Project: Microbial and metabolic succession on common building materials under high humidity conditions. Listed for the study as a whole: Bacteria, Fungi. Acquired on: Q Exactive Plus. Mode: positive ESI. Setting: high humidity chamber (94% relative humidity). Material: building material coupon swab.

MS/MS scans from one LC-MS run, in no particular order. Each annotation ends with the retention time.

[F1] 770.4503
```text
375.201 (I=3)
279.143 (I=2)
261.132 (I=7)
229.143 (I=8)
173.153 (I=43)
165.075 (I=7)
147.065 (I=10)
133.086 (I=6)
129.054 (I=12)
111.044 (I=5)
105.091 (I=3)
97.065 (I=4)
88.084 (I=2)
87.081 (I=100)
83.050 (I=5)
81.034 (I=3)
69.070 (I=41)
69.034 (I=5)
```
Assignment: Level 2: Hormonemate | C36H64O16 | [M+NH4]+ | CCC(C)C(O)C(=O)OC(C(=O)OC(C(=O)OC(C(=O)OC(C(=O)OCC(O)C(O)C(O)C(O)CO)C(C)CC)C(C)CC)C(C)CC)C(C)CC. Eluted at 9.56 min.
Peak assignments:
- 69.034 C4H5O+
- 69.070 C5H9+
- 81.034 C5H5O+
- 83.050 C5H7O+
- 87.081 C5H11O+
- 97.065 C6H9O+
- 105.091 C5H13O2+
- 111.044 C6H7O2+
- 129.054 C6H9O3+
- 133.086 C6H13O3+
- 147.065 C6H11O4+
- 165.075 C6H13O5+
- 173.153 C10H21O2+
- 229.143 C12H21O4+
- 261.132 C12H21O6+
- 279.143 C12H23O7+
- 375.201 C18H31O8+

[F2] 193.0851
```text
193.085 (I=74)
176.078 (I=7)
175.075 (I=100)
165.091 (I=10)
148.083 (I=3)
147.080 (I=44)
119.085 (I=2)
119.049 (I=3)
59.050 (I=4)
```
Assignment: C11H13O3+; most likely C11H12O3 as [M+H]+. No structure assigned. Eluted at 9.02 min.
Chance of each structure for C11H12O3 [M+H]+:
- 13% 5-Methylmellein, Cc1ccc(O)c2c1CC(C)OC2=O
- 13% 8-methoxy-3-methyl-3,4-dihydro-1H-2-benzopyran-1-one, COc1cccc2c1C(=O)OC(C)C2
- 5% 8-hydroxy-3,7-dimethyl-3,4-dihydroisochromen-1-one, Cc1ccc2c(c1O)C(=O)OC(C)C2
- 5% 8-hydroxy-3,6-dimethyl-3,4-dihydroisochromen-1-one, Cc1cc(O)c2c(c1)CC(C)OC2=O
- 64% something else
Peak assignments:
- 59.050 C3H7O+ loss of C8H6O2
- 147.080 C10H11O+ loss of CH2O2
- 165.091 C10H13O2+ loss of CO
- 175.075 C11H11O2+ loss of H2O
- 193.085 C11H13O3+ (precursor)

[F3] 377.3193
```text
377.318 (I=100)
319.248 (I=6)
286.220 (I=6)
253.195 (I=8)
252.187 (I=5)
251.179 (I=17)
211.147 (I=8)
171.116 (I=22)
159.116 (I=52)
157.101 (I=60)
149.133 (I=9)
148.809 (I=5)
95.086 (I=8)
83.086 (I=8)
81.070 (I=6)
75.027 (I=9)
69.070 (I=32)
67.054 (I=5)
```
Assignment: Composition C28H41+; not identified further. Eluted at 9.65 min.
Chance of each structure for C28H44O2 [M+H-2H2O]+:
- 6% CC1=C(C=CC2=CCCC3(C)C2CCC3C(C)C=CC(C)C(C)C)CC(O)CC1O
- 5% CC(C)C(C)C=CC(C)C1CCC2C3=C(CCC21C)C1(C)CCC(O)CC1(O)C=C3 (in silico)
- 89% something else
Peak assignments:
- 67.054 C5H7+
- 69.070 C5H9+
- 81.070 C6H9+
- 83.086 C6H11+
- 95.086 C7H11+
- 149.133 C11H17+
- 157.101 C12H13+
- 159.116 C12H15+
- 171.116 C13H15+
- 211.147 C16H19+ loss of C12H22
- 251.179 C19H23+ loss of C9H18
- 253.195 C19H25+ loss of C9H16
- 377.318 C28H41+ (precursor)

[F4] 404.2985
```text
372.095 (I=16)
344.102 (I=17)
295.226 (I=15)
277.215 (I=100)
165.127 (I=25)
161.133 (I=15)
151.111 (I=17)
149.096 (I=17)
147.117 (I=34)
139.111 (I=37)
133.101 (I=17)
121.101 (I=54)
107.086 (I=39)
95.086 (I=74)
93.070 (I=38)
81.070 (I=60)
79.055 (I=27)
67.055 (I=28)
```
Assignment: C21H42NO6+; most likely C21H38O6 as [M+NH4]+. No structure assigned. Eluted at 9.00 min.
Peak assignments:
- 67.055 C5H7+
- 79.055 C6H7+
- 81.070 C6H9+
- 93.070 C7H9+
- 95.086 C7H11+
- 107.086 C8H11+
- 121.101 C9H13+
- 133.101 C10H13+
- 139.111 C9H15O+
- 147.117 C11H15+
- 149.096 C10H13O+
- 151.111 C10H15O+
- 161.133 C12H17+
- 165.127 C11H17O+
- 277.215 C18H29O2+ loss of C3H13NO4
- 295.226 C18H31O3+ loss of C3H11NO3

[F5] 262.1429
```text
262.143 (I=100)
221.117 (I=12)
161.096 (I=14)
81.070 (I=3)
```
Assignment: Composition C15H20NO3+; not identified further. Eluted at 9.87 min.
Peak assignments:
- 81.070 C6H9+ loss of C9H11NO3
- 161.096 C11H13O+ loss of C4H7NO2
- 221.117 C13H17O3+ loss of C2H3N
- 262.143 C15H20NO3+ (precursor)

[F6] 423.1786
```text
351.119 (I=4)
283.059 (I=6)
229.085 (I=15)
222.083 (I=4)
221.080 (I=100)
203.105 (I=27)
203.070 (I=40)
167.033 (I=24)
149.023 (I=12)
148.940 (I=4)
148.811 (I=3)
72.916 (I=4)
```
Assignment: Composition C25H27O6+; not identified further. Eluted at 8.97 min.
Peak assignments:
- 149.023 C8H5O3+
- 167.033 C8H7O4+
- 203.070 C12H11O3+
- 203.105 C13H15O2+
- 221.080 C12H13O4+
- 229.085 C14H13O3+ loss of C11H14O3
- 283.059 C16H11O5+ loss of C9H16O

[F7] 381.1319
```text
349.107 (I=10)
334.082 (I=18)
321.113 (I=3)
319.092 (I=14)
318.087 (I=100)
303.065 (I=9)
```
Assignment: Tentative composition C22H21O6+. Eluted at 9.40 min.
Peak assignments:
- 303.065 C19H11O4+ loss of C3H10O2
- 318.087 C20H14O4+•
- 334.082 C20H14O5+•
- 349.107 C21H17O5+ loss of CH4O

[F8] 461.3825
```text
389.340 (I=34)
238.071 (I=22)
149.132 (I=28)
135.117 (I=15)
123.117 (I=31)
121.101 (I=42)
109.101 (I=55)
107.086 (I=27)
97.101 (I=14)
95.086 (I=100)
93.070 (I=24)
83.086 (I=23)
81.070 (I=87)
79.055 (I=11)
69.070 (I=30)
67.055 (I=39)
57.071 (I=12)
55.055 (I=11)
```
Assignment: C26H53O6+; most likely C26H52O6 as [M+H]+. No structure assigned. Eluted at 9.51 min.
Chance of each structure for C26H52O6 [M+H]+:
- 9% CCCCCCCCCC(O)C(O)CCC(O)C(O)CCCCCCCCCCC(=O)O (in silico)
- 5% 2,16,17,21-tetrahydroxyhexacosanoic acid, CCCCCC(O)CCCC(O)C(O)CCCCCCCCCCCCCC(O)C(=O)O
- 86% something else
Peak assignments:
- 55.055 C4H7+
- 57.071 C4H9+
- 67.055 C5H7+
- 69.070 C5H9+
- 79.055 C6H7+
- 81.070 C6H9+
- 83.086 C6H11+
- 93.070 C7H9+
- 95.086 C7H11+
- 97.101 C7H13+
- 107.086 C8H11+
- 109.101 C8H13+
- 121.101 C9H13+
- 123.117 C9H15+
- 135.117 C10H15+
- 149.132 C11H17+
- 389.340 C26H45O2+ loss of H8O4

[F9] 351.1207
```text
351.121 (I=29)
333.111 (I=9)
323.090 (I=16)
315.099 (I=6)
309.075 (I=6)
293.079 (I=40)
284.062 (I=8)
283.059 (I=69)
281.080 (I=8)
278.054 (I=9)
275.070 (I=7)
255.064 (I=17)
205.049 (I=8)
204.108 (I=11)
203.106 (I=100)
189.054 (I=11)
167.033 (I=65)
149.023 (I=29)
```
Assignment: Composition C21H19O5+; not identified further. Eluted at 9.72 min.
Peak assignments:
- 149.023 C8H5O3+
- 167.033 C8H7O4+ loss of C13H12O
- 189.054 C11H9O3+ loss of C10H10O2
- 203.106 C13H15O2+ loss of C8H4O3
- 205.049 C11H9O4+ loss of C10H10O
- 255.064 C15H11O4+ loss of C6H8O
- 275.070 C18H11O3+ loss of C3H8O2
- 281.080 C17H13O4+ loss of C4H6O
- 283.059 C16H11O5+ loss of C5H8
- 293.079 C18H13O4+ loss of C3H6O
- 309.075 C18H13O5+ loss of C3H6
- 323.090 C19H15O5+ loss of C2H4
- 333.111 C21H17O4+ loss of H2O
- 351.121 C21H19O5+ (precursor)

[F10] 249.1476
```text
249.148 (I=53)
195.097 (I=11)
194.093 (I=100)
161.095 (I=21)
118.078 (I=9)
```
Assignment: Composition C15H21O3+; not identified further. Eluted at 9.53 min.
Peak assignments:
- 161.095 C11H13O+ loss of C4H8O2
- 194.093 C11H14O3+•
- 249.148 C15H21O3+ (precursor)

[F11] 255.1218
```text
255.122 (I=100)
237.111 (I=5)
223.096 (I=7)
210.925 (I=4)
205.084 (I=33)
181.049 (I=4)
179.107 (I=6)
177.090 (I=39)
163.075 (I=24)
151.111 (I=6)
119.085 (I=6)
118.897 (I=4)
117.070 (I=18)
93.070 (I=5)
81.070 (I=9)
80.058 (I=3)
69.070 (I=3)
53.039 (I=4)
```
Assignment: C13H19O5+; most likely C13H18O5 as [M+H]+. No structure assigned. Eluted at 8.97 min.
Peak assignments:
- 53.039 C4H5+
- 69.070 C5H9+ loss of C8H10O5
- 81.070 C6H9+ loss of C7H10O5
- 93.070 C7H9+ loss of C6H10O5
- 117.070 C9H9+ loss of C4H10O5
- 119.085 C9H11+ loss of C4H8O5
- 151.111 C10H15O+ loss of C3H4O4
- 163.075 C10H11O2+ loss of C3H8O3
- 177.090 C11H13O2+ loss of C2H6O3
- 179.107 C11H15O2+ loss of C2H4O3
- 181.049 C9H9O4+ loss of C4H10O
- 223.096 C12H15O4+ loss of CH4O
- 237.111 C13H17O4+ loss of H2O
- 255.122 C13H19O5+ (precursor)

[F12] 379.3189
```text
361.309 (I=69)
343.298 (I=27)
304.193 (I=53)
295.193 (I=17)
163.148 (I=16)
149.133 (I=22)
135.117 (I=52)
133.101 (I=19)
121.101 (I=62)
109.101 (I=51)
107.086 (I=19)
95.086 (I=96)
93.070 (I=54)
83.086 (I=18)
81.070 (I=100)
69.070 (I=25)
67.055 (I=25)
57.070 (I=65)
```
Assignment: Composition C24H43O3+; not identified further. Eluted at 9.11 min.
Peak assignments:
- 57.070 C4H9+
- 67.055 C5H7+
- 69.070 C5H9+
- 81.070 C6H9+
- 83.086 C6H11+
- 93.070 C7H9+
- 95.086 C7H11+
- 107.086 C8H11+
- 109.101 C8H13+
- 121.101 C9H13+
- 133.101 C10H13+
- 135.117 C10H15+
- 149.133 C11H17+
- 163.148 C12H19+
- 343.298 C24H39O+ loss of 2 H2O
- 361.309 C24H41O2+ loss of H2O

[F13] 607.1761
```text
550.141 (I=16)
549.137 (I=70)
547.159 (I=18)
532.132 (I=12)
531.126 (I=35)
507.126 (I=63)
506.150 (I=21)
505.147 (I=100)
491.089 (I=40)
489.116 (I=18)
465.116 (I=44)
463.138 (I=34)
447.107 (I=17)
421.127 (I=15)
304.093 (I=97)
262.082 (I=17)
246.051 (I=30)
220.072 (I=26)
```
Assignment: Composition C32H31O12+; not identified further. Class: Naphthopyrans. Eluted at 9.02 min.
Peak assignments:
- 220.072 C12H12O4+•
- 246.051 C13H10O5+•
- 262.082 C14H14O5+•
- 304.093 C16H16O6+•
- 421.127 C24H21O7+ loss of C8H10O5
- 447.107 C25H19O8+ loss of C7H12O4
- 463.138 C26H23O8+ loss of C6H8O4
- 465.116 C25H21O9+ loss of C7H10O3
- 489.116 C27H21O9+ loss of C5H10O3
- 505.147 C28H25O9+ loss of C4H6O3
- 507.126 C27H23O10+ loss of C5H8O2
- 531.126 C29H23O10+ loss of C3H8O2
- 547.159 C30H27O10+ loss of C2H4O2
- 549.137 C29H25O11+ loss of C3H6O

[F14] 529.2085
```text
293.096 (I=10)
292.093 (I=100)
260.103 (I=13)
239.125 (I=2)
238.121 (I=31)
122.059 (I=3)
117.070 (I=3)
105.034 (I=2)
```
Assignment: C32H30N2O4, seen as [M+Na]+; assigned to Asperphenamate, O=C(NC(COC(=O)C(Cc1ccccc1)NC(=O)c1ccccc1)Cc1ccccc1)c1ccccc1. Class: Carboxylic acids and derivatives. Eluted at 9.51 min.
Chance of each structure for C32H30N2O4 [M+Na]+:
- 97% Asperphenamate, O=C(NC(COC(=O)C(Cc1ccccc1)NC(=O)c1ccccc1)Cc1ccccc1)c1ccccc1
- 3% something else
Peak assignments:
- 238.121 C16H16NO+
- 260.103 C16H15NNaO+
- 292.093 C16H15NNaO3+

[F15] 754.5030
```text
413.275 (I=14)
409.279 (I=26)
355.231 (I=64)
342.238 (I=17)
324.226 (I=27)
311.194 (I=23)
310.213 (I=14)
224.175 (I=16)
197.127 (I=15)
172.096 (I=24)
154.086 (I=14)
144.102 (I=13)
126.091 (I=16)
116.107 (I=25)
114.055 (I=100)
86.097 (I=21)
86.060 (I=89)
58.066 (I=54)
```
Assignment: C37H68N7O9+; most likely C37H67N7O9 as [M+H]+. No structure assigned. Eluted at 9.01 min.
Peak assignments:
- 58.066 C3H8N+
- 86.060 C4H8NO+
- 86.097 C5H12N+
- 114.055 C5H8NO2+
- 116.107 C6H14NO+
- 126.091 C7H12NO+
- 144.102 C7H14NO2+
- 154.086 C8H12NO2+
- 197.127 C8H15N5O+•
- 224.175 C12H22N3O+
- 310.213 C16H28N3O3+

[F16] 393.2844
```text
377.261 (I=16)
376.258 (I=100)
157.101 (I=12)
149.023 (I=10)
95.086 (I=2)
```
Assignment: Tentative composition C21H37N4O3+. Eluted at 9.39 min.
Chance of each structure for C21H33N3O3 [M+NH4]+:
- 25% CC(C)(C)C(=O)Nc1cc(NC(=O)C(C)(C)C)cc(NC(=O)C(C)(C)C)c1
- 75% something else
Peak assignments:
- 149.023 C8H5O3+
- 157.101 C12H13+
- 376.258 C21H34N3O3+ loss of NH3

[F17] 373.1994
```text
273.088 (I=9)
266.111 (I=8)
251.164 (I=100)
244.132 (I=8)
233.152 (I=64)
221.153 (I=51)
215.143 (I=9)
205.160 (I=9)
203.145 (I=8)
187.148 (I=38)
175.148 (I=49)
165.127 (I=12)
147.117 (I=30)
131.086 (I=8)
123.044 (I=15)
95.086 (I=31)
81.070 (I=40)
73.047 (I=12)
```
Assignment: C22H29O5+; most likely C22H28O5 as [M+H]+. No structure assigned. Eluted at 9.08 min.
Peak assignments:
- 81.070 C6H9+
- 95.086 C7H11+
- 123.044 C7H7O2+
- 131.086 C10H11+
- 147.117 C11H15+
- 165.127 C11H17O+
- 175.148 C13H19+ loss of C9H10O5
- 187.148 C14H19+ loss of C8H10O5
- 215.143 C15H19O+ loss of C7H10O4
- 221.153 C14H21O2+ loss of C8H8O3
- 251.164 C15H23O3+ loss of C7H6O2

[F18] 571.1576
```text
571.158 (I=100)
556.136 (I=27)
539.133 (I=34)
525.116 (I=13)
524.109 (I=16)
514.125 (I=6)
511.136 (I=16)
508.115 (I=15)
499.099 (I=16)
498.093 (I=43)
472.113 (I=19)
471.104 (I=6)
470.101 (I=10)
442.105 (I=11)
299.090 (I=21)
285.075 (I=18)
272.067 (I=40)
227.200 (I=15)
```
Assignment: C32H27O10+; most likely C32H26O10 as [M+H]+. No structure assigned. Class: Naphthopyrans. Eluted at 9.85 min.
Chance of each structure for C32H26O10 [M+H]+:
- 10% Aurasperone A, COc1cc(OC)c2c(O)c3c(=O)cc(C)oc3c(-c3c(OC)cc4cc5oc(C)cc(=O)c5c(O)c4c3OC)c2c1
- 4% Rubasperone C, COc1cc(OC)c2c(c1)c(-c1c(OC)cc(OC)c3c(O)c4c(=O)cc(C)oc4cc13)c(O)c1c(=O)cc(C)oc12
- 4% Nigerone, COc1cc(OC)c2c(O)c3c(=O)cc(C)oc3c(-c3c4cc(OC)cc(OC)c4c(O)c4c(=O)cc(C)oc34)c2c1
- 3% COc1cc(OC)c2c(O)c3c(=O)cc(C)oc3cc2c1-c1c(OC)cc(OC)c2c(O)c3c(=O)cc(C)oc3cc12
- 79% something else
Peak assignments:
- 272.067 C15H12O5+•
- 285.075 C16H13O5+
- 299.090 C17H15O5+
- 442.105 C26H18O7+•
- 470.101 C27H18O8+•
- 472.113 C27H20O8+•
- 498.093 C28H18O9+•
- 499.099 C28H19O9+ loss of C4H8O
- 508.115 C30H20O8+•
- 511.136 C30H23O8+ loss of C2H4O2
- 514.125 C29H22O9+•
- 524.109 C30H20O9+•
- 525.116 C30H21O9+ loss of C2H6O
- 539.133 C31H23O9+ loss of CH4O
- 556.136 C31H24O10+•
- 571.158 C32H27O10+ (precursor)

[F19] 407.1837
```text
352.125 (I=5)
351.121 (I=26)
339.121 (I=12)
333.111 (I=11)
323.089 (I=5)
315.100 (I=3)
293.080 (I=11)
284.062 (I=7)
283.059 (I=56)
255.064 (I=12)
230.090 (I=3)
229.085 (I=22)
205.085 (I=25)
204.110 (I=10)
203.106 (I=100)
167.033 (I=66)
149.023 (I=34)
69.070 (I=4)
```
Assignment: C25H27O5+; most likely C25H26O5 as [M+H]+. No structure assigned. Eluted at 9.85 min.
Peak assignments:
- 149.023 C8H5O3+
- 167.033 C8H7O4+
- 203.106 C13H15O2+
- 205.085 C12H13O3+
- 229.085 C14H13O3+ loss of C11H14O2
- 255.064 C15H11O4+ loss of C10H16O
- 283.059 C16H11O5+ loss of C9H16
- 293.080 C18H13O4+ loss of C7H14O
- 323.089 C19H15O5+ loss of C6H12
- 333.111 C21H17O4+ loss of C4H10O
- 339.121 C20H19O5+ loss of C5H8
- 351.121 C21H19O5+ loss of C4H8

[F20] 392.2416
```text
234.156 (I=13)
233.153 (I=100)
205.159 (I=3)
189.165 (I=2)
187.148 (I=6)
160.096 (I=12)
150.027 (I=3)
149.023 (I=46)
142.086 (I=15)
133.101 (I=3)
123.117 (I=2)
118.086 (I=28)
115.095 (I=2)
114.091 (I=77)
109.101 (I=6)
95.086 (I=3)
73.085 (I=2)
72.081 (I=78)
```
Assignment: C22H34NO5+; most likely C22H33NO5 as [M+H]+. No structure assigned. Eluted at 8.89 min.
Chance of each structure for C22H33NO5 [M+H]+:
- 24% Berkedrimane A, CC(=O)NC(C(=O)OC1CCC(C)(C)C2CC=C3C(=O)OCC3C12C)C(C)C
- 76% something else
Peak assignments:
- 72.081 C4H10N+
- 109.101 C8H13+
- 114.091 C6H12NO+
- 118.086 C5H12NO2+
- 142.086 C7H12NO2+
- 149.023 C8H5O3+
- 160.096 C7H14NO3+
- 187.148 C14H19+
- 233.153 C15H21O2+ loss of C7H13NO3

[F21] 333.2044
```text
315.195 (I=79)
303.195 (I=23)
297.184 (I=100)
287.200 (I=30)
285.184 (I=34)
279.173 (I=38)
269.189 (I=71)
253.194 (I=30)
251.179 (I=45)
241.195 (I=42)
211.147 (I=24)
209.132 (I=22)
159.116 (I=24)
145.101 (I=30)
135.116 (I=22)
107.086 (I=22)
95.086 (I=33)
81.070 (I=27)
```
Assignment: Composition C20H29O4+; not identified further. Eluted at 9.12 min.
Peak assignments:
- 81.070 C6H9+
- 95.086 C7H11+
- 107.086 C8H11+
- 135.116 C10H15+ loss of C10H14O4
- 145.101 C11H13+ loss of C9H16O4
- 159.116 C12H15+ loss of C8H14O4
- 211.147 C16H19+ loss of C4H10O4
- 241.195 C18H25+ loss of C2H4O4
- 251.179 C19H23+ loss of CH6O4
- 253.194 C19H25+ loss of CH4O4
- 269.189 C19H25O+ loss of CH2O2 + H2O
- 279.173 C20H23O+ loss of 3 H2O
- 285.184 C19H25O2+ loss of CH4O2
- 287.200 C19H27O2+ loss of CH2O2
- 297.184 C20H25O2+ loss of 2 H2O
- 303.195 C19H27O3+ loss of CH2O
- 315.195 C20H27O3+ loss of H2O

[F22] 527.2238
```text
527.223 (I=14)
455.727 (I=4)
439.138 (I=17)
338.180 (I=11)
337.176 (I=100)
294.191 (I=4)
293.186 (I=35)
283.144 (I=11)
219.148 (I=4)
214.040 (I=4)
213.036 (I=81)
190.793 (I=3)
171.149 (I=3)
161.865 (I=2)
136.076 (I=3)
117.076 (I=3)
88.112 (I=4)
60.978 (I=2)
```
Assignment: C27H36NaO9+; most likely C27H36O9 as [M+Na]+. No structure assigned. Eluted at 8.91 min.
Peak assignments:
- 213.036 C7H10NaO6+
- 293.186 C19H26NaO+
- 337.176 C20H26NaO3+ loss of C7H10O6
- 439.138 C22H24NaO8+ loss of C5H12O
- 527.223 C27H36NaO9+ (precursor)

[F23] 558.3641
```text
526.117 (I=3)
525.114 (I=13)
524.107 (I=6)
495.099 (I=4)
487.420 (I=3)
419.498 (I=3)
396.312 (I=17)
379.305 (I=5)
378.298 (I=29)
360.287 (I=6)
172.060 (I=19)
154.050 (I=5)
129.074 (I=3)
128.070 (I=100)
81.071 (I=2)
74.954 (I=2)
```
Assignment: C29H52NO9+; most likely C29H51NO9 as [M+H]+. No structure assigned. Eluted at 9.47 min.
Chance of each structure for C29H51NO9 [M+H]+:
- 30% Epicoccamide, CC(CCCCCCCCCCCCCCOC1OC(CO)C(O)C(O)C1O)C(O)=C1C(=O)C(C)N(C)C1=O
- 70% something else
Peak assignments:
- 128.070 C6H10NO2+
- 154.050 C7H8NO3+
- 172.060 C7H10NO4+
- 378.298 C23H40NO3+ loss of C6H12O6
- 379.305 C20H43O6+ loss of C9H9NO3
- 396.312 C23H42NO4+ loss of C6H10O5

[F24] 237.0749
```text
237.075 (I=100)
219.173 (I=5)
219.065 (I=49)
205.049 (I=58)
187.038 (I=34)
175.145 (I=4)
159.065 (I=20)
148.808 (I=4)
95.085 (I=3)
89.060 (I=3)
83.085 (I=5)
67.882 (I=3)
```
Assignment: C12H13O5+; most likely C12H12O5 as [M+H]+. No structure assigned. Eluted at 9.02 min.
Chance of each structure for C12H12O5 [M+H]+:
- 30% COC(=O)c1ccc(O)c2c1CC(C)OC2=O
- 70% something else
Peak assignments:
- 89.060 C4H9O2+ loss of C8H4O3
- 187.038 C11H7O3+ loss of CH6O2
- 205.049 C11H9O4+ loss of CH4O
- 219.065 C12H11O4+ loss of H2O
- 237.075 C12H13O5+ (precursor)

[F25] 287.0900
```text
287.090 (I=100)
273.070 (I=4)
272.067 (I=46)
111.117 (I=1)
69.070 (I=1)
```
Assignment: C16H15O5+; most likely C16H14O5 as [M+H]+. No structure assigned. Eluted at 9.29 min.
Peak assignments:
- 272.067 C15H12O5+•
- 287.090 C16H15O5+ (precursor)
